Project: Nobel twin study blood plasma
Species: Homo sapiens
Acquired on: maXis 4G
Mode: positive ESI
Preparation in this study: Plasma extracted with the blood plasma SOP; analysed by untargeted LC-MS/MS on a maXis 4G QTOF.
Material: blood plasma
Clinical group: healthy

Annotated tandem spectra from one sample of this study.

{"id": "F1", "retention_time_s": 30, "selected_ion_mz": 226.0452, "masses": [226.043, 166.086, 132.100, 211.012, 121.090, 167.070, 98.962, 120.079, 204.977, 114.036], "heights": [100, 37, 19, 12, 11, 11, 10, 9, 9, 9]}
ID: Unknown.

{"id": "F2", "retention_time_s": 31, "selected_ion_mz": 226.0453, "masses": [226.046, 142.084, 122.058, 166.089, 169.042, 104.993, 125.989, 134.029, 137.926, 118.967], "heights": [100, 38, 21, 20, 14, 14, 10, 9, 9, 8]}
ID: Unassigned.

{"id": "F3", "retention_time_s": 33, "z": "1+", "selected_ion_mz": 182.0816, "masses": [136.076, 165.055, 182.081, 123.044, 119.050, 147.045, 137.081, 91.054, 166.062, 122.058], "heights": [100, 83, 50, 25, 14, 8, 7, 6, 4, 4], "annotation": ["C8H10NO+", "C9H9O3+", "C9H12NO3+ precursor", "C7H7O2+", "C8H7O+", "C9H7O2+", "", "C7H7+", "", ""]}
ID: Putatively Tyrosine (C9H11NO3, [M+H]+): OC(=O)C(N)Cc1ccc(O)cc1. Belongs to Organic acids and derivatives / Carboxylic acids and derivatives.

{"id": "F4", "retention_time_s": 34, "z": "1+", "selected_ion_mz": 182.0815, "masses": [136.076, 165.055, 182.081, 123.044, 119.049, 147.045, 137.081, 166.058, 91.056, 124.047], "heights": [100, 92, 43, 31, 22, 13, 8, 8, 5, 3], "annotation": ["C8H10NO+", "C9H9O3+", "C9H12NO3+ precursor", "C7H7O2+", "C8H7O+", "C9H7O2+", "", "", "", ""]}
ID: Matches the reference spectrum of Tyrosine. Formula C9H11NO3, ion [M+H]+, structure NC(Cc1ccc(O)cc1)C(=O)O. (Carboxylic acids and derivatives)

{"id": "F5", "retention_time_s": 35, "z": "1+", "selected_ion_mz": 182.0815, "masses": [136.076, 165.055, 182.081, 123.044, 119.049, 147.044, 137.079, 91.055, 166.057, 159.967], "heights": [100, 77, 35, 32, 24, 12, 7, 7, 6, 3], "annotation": ["C8H10NO+", "C9H9O3+", "C9H12NO3+ precursor", "C7H7O2+", "C8H7O+", "C9H7O2+", "", "C7H7+", "", ""]}
ID: Level 2: Tyrosine | C9H11NO3 | [M+H]+ | NC(Cc1ccc(O)cc1)C(=O)O Regioisomers cannot be ruled out by MS2. Class: Organic acids and derivatives > Carboxylic acids and derivatives.

{"id": "F6", "retention_time_s": 36, "z": "1+", "selected_ion_mz": 182.0815, "masses": [136.076, 165.055, 123.044, 182.082, 119.050, 147.044, 137.079, 91.054, 95.049, 166.057], "heights": [100, 72, 37, 36, 15, 13, 6, 5, 4, 4], "annotation": ["C8H10NO+", "C9H9O3+", "C7H7O2+", "C9H12NO3+ precursor", "C8H7O+", "C9H7O2+", "", "C7H7+", "C6H7O+", ""]}
ID: C9H11NO3, seen as [M+H]+. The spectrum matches Tyrosine, NC(Cc1ccc(O)cc1)C(=O)O (MSI level 2). No standard was run, so an isomer is possible. (Carboxylic acids and derivatives)

{"id": "F7", "retention_time_s": 38, "z": "1+", "selected_ion_mz": 205.0976, "masses": [188.071, 146.060, 205.099, 189.075, 118.065, 159.092, 144.080, 147.064, 132.082, 170.060], "heights": [100, 25, 11, 10, 9, 7, 5, 4, 3, 3], "annotation": ["C11H10NO2+", "C9H8NO+", "C11H13N2O2+ precursor", "", "C8H8N+", "C10H11N2+", "", "", "C9H10N+", "C11H8NO+"]}
ID: Putatively Tryptophan (C11H12N2O2, [M+H]+): c12ccccc1[nH]cc2CC(N)C(=O)O The spectrum does not separate it from O=C(O)CNCc1c[nH]c2ccccc12. Compound class: Organoheterocyclic compounds / Indoles and derivatives.

{"id": "F8", "retention_time_s": 67, "z": "1+", "selected_ion_mz": 205.0975, "masses": [188.072, 146.061, 118.065, 144.081, 189.073, 159.093, 132.080, 205.099, 143.074, 170.060], "heights": [100, 39, 13, 12, 10, 6, 6, 6, 5, 4], "annotation": ["C11H10NO2+", "C9H8NO+", "C8H8N+", "C10H10N+", "", "", "C9H10N+", "C11H13N2O2+ precursor", "", "C11H8NO+"]}
ID: C11H12N2O2, seen as [M+H]+. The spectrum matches Tryptophan, NC(Cc1c[nH]c2ccccc12)C(=O)O (MSI level 2). Ambiguous: O=C(O)CNCc1c[nH]c2ccccc12 fits too. Compound class: Organoheterocyclic compounds / Indoles and derivatives.

{"id": "F9", "retention_time_s": 68, "z": "1+", "selected_ion_mz": 205.0976, "masses": [188.072, 146.060, 189.073, 205.098, 118.065, 144.079, 132.082, 159.092, 143.072, 170.059], "heights": [100, 47, 14, 12, 10, 9, 6, 5, 4, 4], "annotation": ["C11H10NO2+", "C9H8NO+", "", "C11H13N2O2+ precursor", "C8H8N+", "", "C9H10N+", "C10H11N2+", "", ""]}
ID: Neutral formula C11H12N2O2 ([M+H]+); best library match Tryptophan, SMILES NC(Cc1c[nH]c2ccccc12)C(=O)O. The isomer O=C(O)CNCc1c[nH]c2ccccc12 fits about as well. Class: Indoles and derivatives.

{"id": "F10", "retention_time_s": 71, "z": "1+", "selected_ion_mz": 205.0975, "masses": [188.071, 146.061, 118.065, 144.081, 205.099, 189.073, 170.061, 132.081, 147.063, 143.074], "heights": [100, 43, 14, 11, 9, 8, 6, 6, 5, 4], "annotation": ["C11H10NO2+", "C9H8NO+", "C8H8N+", "C10H10N+", "C11H13N2O2+ precursor", "", "C11H8NO+", "C9H10N+", "", ""]}
ID: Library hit: Tryptophan; C11H12N2O2; [M+H]+; NC(Cc1c[nH]c2ccccc12)C(=O)O. Ambiguous: O=C(O)CNCc1c[nH]c2ccccc12 fits too. Belongs to Organoheterocyclic compounds / Indoles and derivatives.

{"id": "F11", "retention_time_s": 103, "z": "1+", "selected_ion_mz": 205.0974, "masses": [188.071, 146.060, 118.065, 144.080, 189.075, 159.092, 205.097, 147.064, 132.080, 143.073], "heights": [100, 35, 13, 12, 9, 8, 8, 7, 5, 4], "annotation": ["C11H10NO2+", "C9H8NO+", "C8H8N+", "C10H10N+", "", "C10H11N2+", "C11H13N2O2+ precursor", "", "C9H10N+", ""]}
ID: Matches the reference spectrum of Tryptophan. Formula C11H12N2O2, ion [M+H]+, structure O=C(O)C(N)Cc1c[nH]c2ccccc12. The isomer O=C(O)CNCc1c[nH]c2ccccc12 fits about as well. Class: Organoheterocyclic compounds > Indoles and derivatives.

{"id": "F12", "retention_time_s": 112, "z": "1+", "selected_ion_mz": 146.0600, "masses": [146.059, 118.064, 84.959, 85.026, 99.047, 137.104, 95.050, 129.055, 84.080, 77.005], "heights": [100, 95, 13, 8, 8, 8, 7, 7, 7, 7], "annotation": ["C9H8NO+ precursor", "C8H8N+", "", "", "", "", "", "", "", ""]}
ID: Ion formula C9H8NO+; adduct and structure open. (p = 0.92)

{"id": "F13", "retention_time_s": 117, "z": "1+", "selected_ion_mz": 409.1869, "masses": [205.098, 188.072, 146.058, 118.068, 330.161, 206.101, 185.000, 166.085, 385.098, 176.948], "heights": [100, 97, 20, 11, 8, 7, 7, 7, 7, 6], "annotation": ["C11H13N2O2+", "", "", "", "C21H20N3O+", "", "", "", "", ""]}
ID: Ion formula C22H25N4O4+; adduct and structure open. (p = 0.96)

{"id": "F14", "retention_time_s": 121, "z": "1+", "selected_ion_mz": 558.2308, "masses": [558.232, 110.072, 324.146, 159.090, 296.154, 165.076, 195.089, 325.149, 306.126, 169.075], "heights": [100, 46, 42, 16, 16, 16, 13, 10, 9, 9], "annotation": ["C25H32N7O8+ precursor", "C5H8N3+", "C17H18N5O2+", "", "", "", "C10H13NO3+•", "", "C20H18O3+•", "C11H9N2+"]}
ID: Ion C25H32N7O8+, likely [M+H]+ of C25H31N7O8; structure open. Class: Polypeptides. (p = 0.93).
Chance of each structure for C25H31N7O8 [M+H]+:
NC(Cc1cnc[nH]1)C(=O)NC(Cc1c[nH]c2ccccc12)C(=O)NC(CCC(=O)O)C(=O)NC(CO)C(=O)O (in silico) 0.14
NC(Cc1c[nH]c2ccccc12)C(=O)NC(Cc1cnc[nH]1)C(=O)NC(CCC(=O)O)C(=O)NC(CO)C(=O)O (in silico) 0.05
none of these 0.81

{"id": "F15", "retention_time_s": 121, "z": "1+", "selected_ion_mz": 409.1871, "masses": [188.072, 205.098, 144.081, 146.061, 206.102, 189.075, 118.065, 132.081, 143.072, 195.077], "heights": [100, 99, 22, 16, 12, 8, 7, 4, 4, 4], "annotation": ["C11H10NO2+", "C11H13N2O2+", "C10H10N+", "C9H8NO+", "", "", "C8H8N+", "C9H10N+", "", ""]}
ID: Ion formula C22H25N4O4+; adduct and structure open. Class: Indoles and derivatives. (p = 0.99)

{"id": "F16", "retention_time_s": 123, "z": "1+", "selected_ion_mz": 409.1870, "masses": [188.071, 205.097, 146.061, 189.074, 206.099, 147.063, 118.064, 159.089, 144.078, 132.081], "heights": [100, 89, 25, 12, 9, 8, 6, 5, 5, 4], "annotation": ["C11H10NO2+", "C11H13N2O2+", "C9H8NO+", "", "", "", "", "", "", ""]}
ID: Ion formula C22H25N4O4+; adduct and structure open. Class: Indoles and derivatives. (p = 0.99)

{"id": "F17", "retention_time_s": 126, "z": "1+", "selected_ion_mz": 214.0896, "masses": [151.099, 136.075, 214.091, 152.098, 137.079, 122.098, 84.958, 150.092, 134.066, 108.081], "heights": [100, 61, 28, 8, 7, 7, 6, 4, 4, 3], "annotation": ["C9H13NO+•", "C8H10NO+", "C10H16NO2S+ precursor", "", "", "", "", "C9H12NO+", "", ""]}
ID: Ion C10H16NO2S+, likely [M+H]+ of C10H15NO2S; structure open. Class: Pyridines and derivatives. (p = 0.93).
Chance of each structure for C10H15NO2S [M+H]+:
4-methoxy-3,5-dimethyl-2-(methylsulfinylmethyl)pyridine, COc1c(C)cnc(CS(C)=O)c1C 0.15
none of these 0.85

{"id": "F18", "retention_time_s": 129, "z": "1+", "selected_ion_mz": 409.1870, "masses": [188.071, 205.098, 146.060, 189.074, 206.099, 118.066, 159.092, 144.080, 147.063, 170.060], "heights": [100, 85, 23, 13, 8, 6, 6, 5, 3, 3], "annotation": ["C11H10NO2+", "C11H13N2O2+", "C9H8NO+", "", "", "C8H8N+", "C10H11N2+", "", "", ""]}
ID: Ion formula C22H25N4O4+; adduct and structure open. Class: Indoles and derivatives. (p = 0.99)

{"id": "F19", "retention_time_s": 130, "z": "1+", "selected_ion_mz": 409.1877, "masses": [188.071, 205.097, 146.060, 189.071, 206.102, 159.092, 170.061, 144.081, 132.082, 147.064], "heights": [100, 83, 20, 15, 11, 7, 5, 5, 4, 4], "annotation": ["C11H10NO2+", "C11H13N2O2+", "C9H8NO+", "C15H9+", "", "C10H11N2+", "C11H8NO+", "C10H10N+", "C9H10N+", ""]}
ID: Ion formula C22H25N4O4+; adduct and structure open. Class: Indoles and derivatives. (p = 0.99)

{"id": "F20", "retention_time_s": 130, "z": "1+", "selected_ion_mz": 214.0905, "masses": [151.099, 136.076, 152.103, 214.089, 150.092, 121.090, 143.998, 84.962, 125.991, 122.096], "heights": [100, 45, 12, 11, 9, 8, 5, 4, 3, 3], "annotation": ["C9H13NO+•", "C8H10NO+", "", "C10H16NO2S+ precursor", "C9H12NO+", "", "", "", "", ""]}
ID: Ion C10H16NO2S+, likely [M+H]+ of C10H15NO2S; structure open. Class: Pyridines and derivatives. (p = 0.94).
Chance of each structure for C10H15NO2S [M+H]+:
4-methoxy-3,5-dimethyl-2-(methylsulfinylmethyl)pyridine, COc1c(C)cnc(CS(C)=O)c1C 0.15
none of these 0.85
